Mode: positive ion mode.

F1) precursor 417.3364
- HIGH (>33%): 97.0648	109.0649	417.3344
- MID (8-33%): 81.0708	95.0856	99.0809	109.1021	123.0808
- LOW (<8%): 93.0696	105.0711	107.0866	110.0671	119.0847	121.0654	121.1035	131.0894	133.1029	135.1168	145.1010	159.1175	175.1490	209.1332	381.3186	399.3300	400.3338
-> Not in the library, but it fragments like testosterone 4-methylvalerate (CC(C)CCC(=O)OC1CCC2C3CCC4=CC(=O)CCC4(C)C3CCC12C) offset by +30.0470 = +C2H6. That gives C27H44O3 ([M+H]+). The scaffold is a hypothesis. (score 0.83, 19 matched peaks). Eluted at 561 s.
Fragment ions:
  m/z 81.0708 C6H9+
  m/z 93.0696 C7H9+
  m/z 95.0856 C7H11+
  m/z 97.0648 C6H9O+
  m/z 99.0809 C6H11O+
  m/z 109.0649 C7H9O+
  m/z 109.1021 C8H13+
  m/z 119.0847 C9H11+
  m/z 121.0654 C8H9O+
  m/z 123.0808 C8H11O+
  m/z 135.1168 C10H15+
  m/z 145.1010 C11H13+
  m/z 159.1175 C12H15+
  m/z 175.1490 C13H19+
  m/z 417.3344 precursor

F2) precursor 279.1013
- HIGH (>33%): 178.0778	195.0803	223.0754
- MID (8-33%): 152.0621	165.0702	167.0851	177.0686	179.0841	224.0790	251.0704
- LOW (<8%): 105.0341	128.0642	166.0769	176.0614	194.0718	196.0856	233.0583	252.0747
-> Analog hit: Fenbufen | O=C(O)CCC(=O)c1ccc(-c2ccccc2)cc1 | [M+H-H2O]+ | delta +42.0106 | +C2H2O. That gives C18H15O3+. The formula is firmer than the structure. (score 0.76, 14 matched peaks). Eluted at 566 s.
Fragment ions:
  m/z 152.0621 C12H8+•
  m/z 165.0702 C13H9+ loss of C5H6O3
  m/z 167.0851 C13H11+ loss of C5H4O3
  m/z 178.0778 C14H10+•
  m/z 195.0803 C14H11O+ loss of C4H4O2
  m/z 223.0754 C15H11O2+ loss of C3H4O

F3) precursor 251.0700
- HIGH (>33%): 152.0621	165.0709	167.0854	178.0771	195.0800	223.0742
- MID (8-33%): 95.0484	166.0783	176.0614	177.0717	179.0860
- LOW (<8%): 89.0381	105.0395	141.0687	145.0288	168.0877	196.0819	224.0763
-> The ion is C16H11O3+. Estimated probability 1.00. Eluted at 566 s.
Fragment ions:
  m/z 89.0381 C7H5+ loss of C9H6O3
  m/z 145.0288 C9H5O2+ loss of C7H6O
  m/z 152.0621 C12H8+•
  m/z 167.0854 C13H11+ loss of C3O3
  m/z 176.0614 C14H8+•
  m/z 178.0771 C14H10+•
  m/z 179.0860 C14H11+ loss of C2O3
  m/z 195.0800 C14H11O+ loss of C2O2

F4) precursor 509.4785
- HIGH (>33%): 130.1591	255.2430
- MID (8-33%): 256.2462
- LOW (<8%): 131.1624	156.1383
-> The ion is C30H61N4O2+. Estimated probability 0.98. Eluted at 568 s.
Fragment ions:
  m/z 130.1591 C8H20N+
  m/z 156.1383 C9H18NO+
  m/z 255.2430 C15H31N2O+

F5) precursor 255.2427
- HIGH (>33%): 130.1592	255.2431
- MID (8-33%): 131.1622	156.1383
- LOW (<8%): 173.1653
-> Ion C15H31N2O+, likely [M+H]+ of C15H30N2O; structure open. Likely class: Organic carbonic acids and derivatives. Estimated probability 0.99. Eluted at 568 s.
Fragment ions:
  m/z 130.1592 C8H20N+ loss of C7H11NO
  m/z 156.1383 C9H18NO+ loss of C6H13N
  m/z 255.2431 precursor
Chance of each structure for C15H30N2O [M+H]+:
  1,1-dibutyl-3-cyclohexylurea, CCCCN(CCCC)C(=O)NC1CCCCC1 0.32
  3-cyclohexyl-1,1-bis(2-methylpropyl)urea, CC(C)CN(CC(C)C)C(=O)NC1CCCCC1 0.17
  something else 0.51

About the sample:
Source: Streptomyces coelicolor
Mass spectrometer: ESI-qQTOF Impact II
Preparation in this study: Ethyl acetate extraction of 100 ml cultures, resuspended in DMSO; UPLC BEH C18 with water/acetonitrile gradient, Bruker Impact II qTOF, positive mode, data-dependent MS/MS.
Method: positive mode LC-MS/MS
Genotype: host without cluster
Extract: ethyl acetate crude extract
Strain: M1146
Medium: A1 medium
Dataset: Streptomyces sp. BRA-346 HeterologousExpression
